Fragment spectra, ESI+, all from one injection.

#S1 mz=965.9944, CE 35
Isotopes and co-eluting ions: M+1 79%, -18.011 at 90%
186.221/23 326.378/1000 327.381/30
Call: No confident match or formula. RT 136 s.

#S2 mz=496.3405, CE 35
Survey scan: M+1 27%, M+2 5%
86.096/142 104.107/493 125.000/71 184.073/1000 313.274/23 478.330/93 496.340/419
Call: [M+H]+ of LPC 16:0, C24H50NO7P (rule-based lipid annotation). RT 143 s.
Annotated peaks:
86.096 C5H12N+
104.107 C5H14NO+
125.000 C2H6O4P+
184.073 C5H15NO4P+
478.330 C24H49NO6P+
496.340 precursor

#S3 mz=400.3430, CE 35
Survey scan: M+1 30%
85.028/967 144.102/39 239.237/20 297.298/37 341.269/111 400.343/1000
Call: CAR 16:0, C23H45NO4, [M+H]+; acylcarnitine by its class-specific fragments. RT 143 s.
Annotated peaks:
85.028 C4H5O2+
144.102 C7H14NO2+
341.269 C20H37O4+
400.343 precursor

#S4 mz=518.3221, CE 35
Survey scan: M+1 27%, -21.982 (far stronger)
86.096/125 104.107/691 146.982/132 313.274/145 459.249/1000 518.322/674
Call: Lipid LPC 16:0 (C24H50NO7P, [M+Na]+), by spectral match. RT 145 s.
Annotated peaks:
86.096 C5H12N+
104.107 C5H14NO+
146.982 C2H5NaO4P+
313.274 C19H37O3+
459.249 C21H41NaO7P+
518.322 precursor

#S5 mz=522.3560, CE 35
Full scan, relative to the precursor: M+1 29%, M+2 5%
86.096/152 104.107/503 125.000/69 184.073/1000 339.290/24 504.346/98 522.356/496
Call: lysophosphatidylcholine; LPC 18:1; C26H52NO7P; [M+H]+. RT 146 s.
Annotated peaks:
86.096 C5H12N+
104.107 C5H14NO+
125.000 C2H6O4P+
184.073 C5H15NO4P+
504.346 C26H51NO6P+
522.356 precursor

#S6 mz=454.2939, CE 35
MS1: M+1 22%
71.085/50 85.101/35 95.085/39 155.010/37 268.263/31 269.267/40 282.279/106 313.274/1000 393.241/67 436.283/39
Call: Level 3: LPE 16:0 | C21H44NO7P | [M+H]+. RT 147 s.
Annotated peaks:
71.085 C5H11+
282.279 C18H36NO+
313.274 C19H37O3+
393.241 C19H38O6P+

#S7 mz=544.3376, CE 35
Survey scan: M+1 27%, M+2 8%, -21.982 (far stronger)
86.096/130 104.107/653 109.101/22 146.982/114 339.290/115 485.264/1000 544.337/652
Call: LPC 18:1, C26H52NO7P, [M+Na]+ (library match). Double-bond position and branching are not determined. RT 148 s.
Annotated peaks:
86.096 C5H12N+
104.107 C5H14NO+
109.101 C8H13+
146.982 C2H5NaO4P+
339.290 C21H39O3+
485.264 C23H43NaO7P+
544.337 precursor

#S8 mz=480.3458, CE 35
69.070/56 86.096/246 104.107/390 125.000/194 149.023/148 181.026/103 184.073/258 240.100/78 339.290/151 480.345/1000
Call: Likely formula C24H50NO6P ([M+H]+, ion C24H51NO6P+). Confidence 0.93. RT 153 s.
Annotated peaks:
69.070 C5H9+
86.096 C5H12N+
104.107 C5H14NO+
125.000 C2H6O4P+
149.023 C8H5O3+
181.026 C5H10O5P+
184.073 C5H15NO4P+
240.100 C8H19NO5P+
339.290 C21H39O3+
480.345 precursor

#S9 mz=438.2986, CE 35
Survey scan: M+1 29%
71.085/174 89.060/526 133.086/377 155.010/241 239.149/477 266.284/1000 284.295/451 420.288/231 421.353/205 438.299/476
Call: [M+H]+ of C21H44NO6P. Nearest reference: LPE O-16:1; the fit is partial. RT 157 s.
Annotated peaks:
266.284 C18H36N+
284.295 C18H38NO+
438.299 precursor

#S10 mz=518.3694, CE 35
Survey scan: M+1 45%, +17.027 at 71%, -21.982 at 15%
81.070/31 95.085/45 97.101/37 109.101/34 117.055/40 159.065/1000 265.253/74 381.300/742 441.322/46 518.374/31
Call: Likely formula C27H48O8 ([M+NH4]+, ion C27H52NO8+). Confidence 1.00. RT 159 s.
Structure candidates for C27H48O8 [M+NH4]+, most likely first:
2,3-diacetyloxypropyl 12-acetyloxyoctadecanoate, CCCCCCC(CCCCCCCCCCC(=O)OCC(COC(C)=O)OC(C)=O)OC(C)=O: 0.45
1,3-diacetyloxypropan-2-yl 12-acetyloxyoctadecanoate, CCCCCCC(CCCCCCCCCCC(=O)OC(COC(C)=O)COC(C)=O)OC(C)=O: 0.07
CCCCCCCC(CCCCCCCCCC(=O)OCC(COC(C)=O)OC(C)=O)OC(C)=O: 0.06
2,3-diacetyloxypropyl 9-acetyloxyoctadecanoate, CCCCCCCCCC(CCCCCCCC(=O)OCC(COC(C)=O)OC(C)=O)OC(C)=O: 0.04
1,3-diacetyloxypropan-2-yl 10-acetyloxyoctadecanoate, CCCCCCCCC(CCCCCCCCC(=O)OC(COC(C)=O)COC(C)=O)OC(C)=O: 0.03
not listed: 0.35
Annotated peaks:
95.085 C7H11+
159.065 C7H11O4+
265.253 C18H33O+
381.300 C23H41O4+
441.322 C25H45O6+
518.374 precursor

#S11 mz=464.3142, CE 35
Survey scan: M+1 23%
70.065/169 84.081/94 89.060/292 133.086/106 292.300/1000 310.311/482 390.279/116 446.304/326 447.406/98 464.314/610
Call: Ion formula C23H47NO6P+; adduct and structure open. Confidence 0.99. RT 163 s.
Annotated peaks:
70.065 C4H8N+
84.081 C5H10N+
292.300 C20H38N+
310.311 C20H40NO+
446.304 C23H45NO5P+
464.314 precursor

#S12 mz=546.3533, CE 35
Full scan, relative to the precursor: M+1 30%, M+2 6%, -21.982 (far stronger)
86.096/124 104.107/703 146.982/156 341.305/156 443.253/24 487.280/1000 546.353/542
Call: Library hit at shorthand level: LPC 18:0 | C26H54NO7P | [M+Na]+. The spectrum gives chain length, not branching or attachment site. RT 166 s.
Annotated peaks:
86.096 C5H12N+
104.107 C5H14NO+
146.982 C2H5NaO4P+
341.305 C21H41O3+
443.253 C21H41NaO6P+
487.280 C23H45NaO7P+
546.353 precursor

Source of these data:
Organism: Homo sapiens
Instrument: Obitrap ID-X Tribrid
Study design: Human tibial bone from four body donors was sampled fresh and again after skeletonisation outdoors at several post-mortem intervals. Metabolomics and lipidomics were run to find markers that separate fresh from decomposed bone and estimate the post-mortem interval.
Material: tibial bone
Time: 2-10 days (fresh, pre-placement)
Clinical group: deceased body donor
Method: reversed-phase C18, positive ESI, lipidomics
Decomposition stage: Fresh
Project: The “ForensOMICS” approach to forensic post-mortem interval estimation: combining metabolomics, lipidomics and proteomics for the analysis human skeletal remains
